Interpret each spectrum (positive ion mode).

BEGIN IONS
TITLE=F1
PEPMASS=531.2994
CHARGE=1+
121.100 10 C9H13+
126.023 18
147.115 10 C11H15+
159.104 11
159.119 10 C9H19S+
161.133 14 C12H17+
171.114 15
187.145 12
199.149 12 C15H19+
213.163 11 C16H21+
215.181 15
225.166 12 C14H25S+
227.182 13 C14H27S+
241.197 10
253.194 70 C19H25+
255.206 16
281.234 21
287.199 10 C19H27O2+
295.240 10
297.255 12 C22H33+
321.257 9
361.285 10
379.294 12
397.309 54 C24H45O2S+
398.317 18
415.321 100 C24H47O3S+
416.315 30
433.334 15 C27H45O4+
END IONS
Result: Ion formula C27H47O8S+; adduct and structure open. Likely class: Steroids and steroid derivatives. (p = 0.99). It comes off at 4.1 min.

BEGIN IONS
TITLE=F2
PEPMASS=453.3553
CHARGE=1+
107.086 19 C8H11+
109.099 20
119.083 20
145.097 31
147.114 21
149.130 17
159.116 36 C12H15+
161.132 28 C12H17+
173.132 25 C13H17+
175.148 17 C13H19+
185.132 19 C14H17+
187.144 29
199.149 27 C15H19+
201.162 30 C15H21+
213.162 46 C16H21+
215.178 30 C16H23+
227.180 24 C17H23+
229.192 23
241.194 20 C18H25+
253.191 100
255.211 18
271.204 23
281.225 64
282.230 18
381.315 96 C27H41O+
382.314 27
399.325 44 C27H43O2+
400.328 16
END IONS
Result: [M+H]+ of C27H48O5; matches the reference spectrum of C(CC(C)C1CCC2C3C(O)CC4CC(O)CCC4(C)C3CC(O)C12C)C(O)C(C)CO. (Lipids and lipid-like molecules > Steroids and steroid derivatives). It comes off at 5.1 min.

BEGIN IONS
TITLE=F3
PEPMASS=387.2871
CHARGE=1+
105.068 16
107.082 24
115.075 17 C6H11O2+
119.084 25 C9H11+
133.100 24 C10H13+
145.100 45 C11H13+
147.117 20 C11H15+
157.101 26 C12H13+
159.115 34 C12H15+
161.135 15
169.101 16 C13H13+
171.114 21
183.115 18
185.131 42 C14H17+
199.147 53 C15H19+
209.130 26 C16H17+
211.148 36 C16H19+
213.163 38 C16H21+
227.142 48 C16H19O+
227.177 31 C17H23+
239.175 28
253.199 16
254.202 44
255.205 19
319.240 21 C24H31+
337.253 24 C24H33O+
369.276 100 C25H37O2+
370.280 20
END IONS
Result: Ion formula C25H39O3+; adduct and structure open. Likely class: Steroids and steroid derivatives. (p = 1.00). It comes off at 5.6 min.

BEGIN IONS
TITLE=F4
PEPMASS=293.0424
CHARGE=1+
103.050 10 C3H7N2O2+
104.060 9
106.059 7
118.062 3
130.063 85
131.070 100 C6H11O3+
132.056 31
148.067 3
150.056 4
160.061 20 C6H10NO4+
161.049 13
163.060 21 C6H11O5+
164.063 5
165.065 6
177.064 46
178.051 5 C6H12NO3S+
178.070 10
179.073 4
181.069 3
189.008 4
195.021 4
195.075 30 C9H11N2O3+
196.072 5
207.021 3
217.108 9
225.033 5
244.072 4
275.031 6 C9H11N2O6S+
END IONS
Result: Likely formula C9H12N2O7S ([M+H]+, ion C9H13N2O7S+). Likely class: Benzene and substituted derivatives. (p = 0.93). It comes off at 0.6 min.
Possible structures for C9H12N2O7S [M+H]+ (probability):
14% NC(COS(=O)(=O)O)C(O)c1ccc([N+](=O)[O-])cc1 (in silico)
6% NC(CO)C(OS(=O)(=O)O)c1ccc([N+](=O)[O-])cc1 (in silico)
80% other

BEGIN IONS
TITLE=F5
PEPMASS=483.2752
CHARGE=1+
109.100 17 C8H13+
131.086 13 C10H11+
135.118 12 C10H15+
145.101 19 C11H13+
147.113 17
149.132 18 C11H17+
159.079 21 C11H11O+
159.110 13
161.135 17 C9H21S+
171.118 17 C10H19S+
173.131 22 C13H17+
185.136 13 C11H21S+
187.147 13 C14H19+
201.161 17
213.163 20 C16H21+
239.180 15
241.181 16 C14H25O3+
253.195 67 C19H25+
254.198 14
255.209 13 C19H27+
257.188 13 C18H25O+
281.224 22 C21H29+
349.287 16
367.297 49
368.296 17
385.312 100 C26H41O2+
386.315 30
403.326 13
END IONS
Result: Ion formula C26H43O6S+; adduct and structure open. Likely class: Steroids and steroid derivatives. (p = 1.00). It comes off at 4.6 min.

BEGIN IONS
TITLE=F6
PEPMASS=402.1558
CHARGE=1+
126.020 35 C2H8NO3S+
151.073 12
165.089 22 C10H13O2+
175.077 10 C11H11O2+
176.083 6
177.090 9 C11H13O2+
179.068 10 C10H11O3+
185.131 10 C14H17+
189.090 30 C12H13O2+
189.124 12
190.096 11
194.049 7 C6H12NO4S+
199.109 17
202.099 8
203.106 21 C13H15O2+
203.143 8 C14H19O+
204.108 7
213.126 17 C15H17O+
215.106 16 C14H15O2+
216.113 13
217.121 41 C14H17O2+
226.099 10
231.136 69 C15H19O2+
232.139 10
241.122 32 C16H17O2+
259.132 100 C16H19O3+
260.133 14
384.150 7 C18H26NO6S+
END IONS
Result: Likely formula C18H27NO7S ([M+H]+, ion C18H28NO7S+). (p = 0.92). It comes off at 3.6 min.

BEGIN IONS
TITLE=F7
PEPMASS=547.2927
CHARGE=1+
141.088 7
143.085 7 C11H11+
145.099 8 C11H13+
169.100 12 C13H13+
197.132 9 C15H17+
199.147 8 C15H19+
211.146 7
225.165 7
251.178 100 C19H23+
252.180 20
253.194 12 C19H25+
269.188 26 C19H25O+
279.208 8
281.223 7 C21H29+
287.198 21 C19H27O2+
359.268 12
365.280 10 C26H37O+
377.282 25
378.286 8
383.292 8 C26H39O2+
395.292 55
396.296 20
413.303 41
414.308 13
415.319 7
431.315 48 C24H47O4S+
432.320 15
449.326 12 C27H45O5+
END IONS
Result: Ion formula C27H47O9S+; adduct and structure open. Likely class: Steroids and steroid derivatives. (p = 0.99). It comes off at 4.1 min.

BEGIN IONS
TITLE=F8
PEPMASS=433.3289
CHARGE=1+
105.068 20 C8H9+
107.083 20
109.099 21
133.101 19 C10H13+
135.115 19
145.100 30 C11H13+
147.113 17
157.101 46 C12H13+
159.116 34 C12H15+
161.133 20 C12H17+
171.118 28 C13H15+
175.146 32
185.132 20 C14H17+
187.147 27 C14H19+
197.134 20 C15H17+
199.149 43 C15H19+
201.164 21 C15H21+
213.161 38
215.177 23
225.168 16
227.181 40 C17H23+
253.195 82
254.199 29
255.209 25 C19H27+
271.204 22 C19H27O+
281.228 68
397.309 100 C27H41O2+
415.320 57 C27H43O3+
END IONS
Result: Ion formula C27H45O4+; adduct and structure open. Likely class: Steroids and steroid derivatives. (p = 1.00). It comes off at 4.3 min.

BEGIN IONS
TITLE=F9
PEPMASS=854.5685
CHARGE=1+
133.099 6
140.115 4
146.980 63 C2H5NaO4P+
147.985 5
184.073 100
185.076 4
265.259 5
351.216 4
367.295 4
513.241 5
551.337 6
645.460 8
649.522 15
650.525 4
667.634 7
670.481 4
671.355 5
671.503 61
672.406 5 C38H59NO7P+
672.500 36
673.489 7
769.481 9 C43H71NaO8P+
795.430 8
795.504 30
796.491 16 C44H72NNaO8P+
796.537 12
797.444 5
854.569 18 C48H82NNaO8P+ (precursor)
END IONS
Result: Ion formula C48H82NNaO8P+; adduct and structure open. Likely class: Glycerophospholipids. (p = 0.97). It comes off at 7.6 min.

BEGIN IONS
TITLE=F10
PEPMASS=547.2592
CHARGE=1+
131.065 2
133.044 2
133.085 100 C6H13O3+
134.090 8
141.018 5 C6H5O4+
177.111 41 C8H17O4+
178.115 4
179.123 2
195.124 7
221.139 8 C10H21O5+
222.141 2
231.098 7
239.149 7 C10H23O6+
283.176 9 C12H27O7+
327.198 10
353.217 2
371.227 33 C16H35O9+
372.182 2
372.227 7
451.214 5 C20H35O11+
467.187 3
469.168 3
END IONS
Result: Ion formula C22H43O15+; adduct and structure open. This ion alone may not settle the call. (p = 0.93). It comes off at 2.7 min.

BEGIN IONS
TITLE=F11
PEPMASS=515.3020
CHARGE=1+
107.086 9 C8H11+
135.116 9 C10H15+
145.098 17
147.116 12 C11H15+
157.100 10 C12H13+
159.116 14 C12H15+
161.131 10 C12H17+
173.134 10 C13H17+
197.152 10 C12H21O2+
199.141 15
201.164 10 C15H21+
213.163 19 C16H21+
215.179 16 C16H23+
225.163 11 C17H21+
227.182 11 C14H27S+
241.191 10
253.195 42 C19H25+
254.197 11
255.210 15 C19H27+
281.226 22 C21H29+
379.297 9
381.309 36
382.319 14
385.317 9
397.303 16
399.326 100 C24H47O2S+
400.329 39
417.330 14
END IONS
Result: Ion formula C27H47O7S+; adduct and structure open. Likely class: Steroids and steroid derivatives. (p = 1.00). It comes off at 4.8 min.

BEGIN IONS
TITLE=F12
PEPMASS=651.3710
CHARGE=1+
199.014 2
475.339 100 C27H48NaO5+
476.344 33
477.351 6 C27H50NaO5+
493.350 3
651.374 51 C33H56NaO11+ (precursor)
END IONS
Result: Likely formula C33H56O11 ([M+Na]+, ion C33H56NaO11+). Likely class: Steroids and steroid derivatives. (p = 0.93). It comes off at 4.6 min.
Possible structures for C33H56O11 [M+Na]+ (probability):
10% CC(CC(CC(C)(C)O)OC1OC(C(=O)O)C(O)C(O)C1O)C1CCC2C3C(O)CC4CC(O)CCC4(C)C3CC(O)C12C
90% other

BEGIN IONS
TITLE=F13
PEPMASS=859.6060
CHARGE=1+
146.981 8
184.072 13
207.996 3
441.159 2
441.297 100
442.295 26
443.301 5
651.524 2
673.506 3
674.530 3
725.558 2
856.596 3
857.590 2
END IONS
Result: Ion formula C52H84NaO8+; adduct and structure open. Likely class: Benzene and substituted derivatives. (p = 0.99). It comes off at 8.7 min.

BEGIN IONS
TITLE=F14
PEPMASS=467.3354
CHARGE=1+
133.097 16
145.102 25 C11H13+
157.092 19
159.117 23 C12H15+
161.133 23 C12H17+
163.145 12
171.117 17 C13H15+
173.131 14 C13H17+
175.145 14
185.131 15 C14H17+
187.145 23
197.129 14
199.146 11
201.162 17 C15H21+
211.146 17 C16H19+
213.158 37
215.176 16
225.169 12
227.176 21
253.194 60 C19H25+
254.200 21
255.206 22
281.226 17
285.184 14
295.242 13
395.292 29 C27H39O2+
413.305 100 C27H41O3+
414.305 21
END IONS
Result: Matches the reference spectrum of Varanic acid. Formula C27H46O6, ion [M+H]+, structure C(CC(C)C1CCC2C3C(O)CC4CC(O)CCC4(C)C3CC(O)C12C)C(O)C(C)C(=O)O. A positional isomer or stereoisomer could give the same spectrum. Class: Steroids and steroid derivatives. It comes off at 5.1 min.

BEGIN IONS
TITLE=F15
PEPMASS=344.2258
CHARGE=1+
103.035 13
104.042 9
104.062 2
130.087 2
131.072 3
132.070 2
133.053 8
133.085 100 C6H13O3+
134.089 9
135.098 4
145.073 4
174.096 3
177.082 4
177.111 27 C8H17O4+
189.042 3
191.080 2
195.118 6
219.085 2
221.137 2
239.114 3
239.147 10 C10H23O6+
283.173 10 C12H27O7+
284.074 2
327.202 17 C14H31O8+
328.164 3
328.201 5
END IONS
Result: Best structure, with high confidence: heptaethylene glycol, OCCOCCOCCOCCOCCOCCOCCO (C14H30O8, [M+NH4]+). Likely class: Organooxygen compounds. (p = 0.94). It comes off at 2.5 min.
Possible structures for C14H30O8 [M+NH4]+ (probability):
94% heptaethylene glycol, OCCOCCOCCOCCOCCOCCOCCO
6% other

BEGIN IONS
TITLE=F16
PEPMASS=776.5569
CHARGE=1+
107.086 3
125.001 2
125.094 2
131.085 3
145.100 3
146.980 27
173.132 2
184.073 100 C5H15NO4P+
185.077 4
200.951 3
294.314 3
307.295 3
359.255 4 C23H35O3+
385.165 3
385.272 28
386.273 11
387.275 3
392.289 6 C20H43NO4P+
441.297 5
528.477 9 C35H62NO2+
575.503 8 C37H67O4+
597.474 6
635.537 4
637.555 3
652.465 6 C37H67NO6P+
711.478 2
711.541 4
721.481 6
END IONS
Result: Ion formula C45H79NO7P+; adduct and structure open. Likely class: Glycerophospholipids. (p = 0.94). It comes off at 8.5 min.

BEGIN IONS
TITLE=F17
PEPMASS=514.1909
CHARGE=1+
199.092 3
217.100 7
232.021 6
237.092 3
243.118 3
261.130 5
287.139 10
305.147 5
320.065 3
331.172 4
338.086 6 C14H16F3KN3O+
349.113 7
349.184 100
350.186 13
351.179 4
361.179 16
364.096 7 C16H20FKNO5+
382.113 6
388.146 6
388.191 20
389.195 8
406.206 3
408.100 5 C18H21F2KNO5+
426.142 4
432.219 7
437.234 14
470.158 4
514.190 99 C22H32F3KN3O5+ (precursor)
END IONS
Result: Formula C22H32F3N3O5 ([M+K]+), rings plus double bonds: 7. No structure assigned. It comes off at 2.6 min.

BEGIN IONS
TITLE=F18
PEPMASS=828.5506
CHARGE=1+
146.980 54
164.992 4 C2H7NaO5P+
184.073 25
239.235 2
441.236 3
513.239 5 C27H39NaO6P+
623.501 19
624.505 10
645.484 100
646.488 45
647.491 10
769.478 53 C43H71NaO8P+
770.482 27
771.485 7
828.553 45 C46H80NNaO8P+ (precursor)
END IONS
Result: Ion formula C46H80NNaO8P+; adduct and structure open. Likely class: Glycerophospholipids. (p = 0.98). It comes off at 7.5 min.

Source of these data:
Source given for the study: animalia
Mass spectrometer: maXis
Preparation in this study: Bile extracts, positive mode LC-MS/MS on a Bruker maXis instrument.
Sample metadata: method: positive mode LC-MS/MS, maXis; material: bile
Dataset: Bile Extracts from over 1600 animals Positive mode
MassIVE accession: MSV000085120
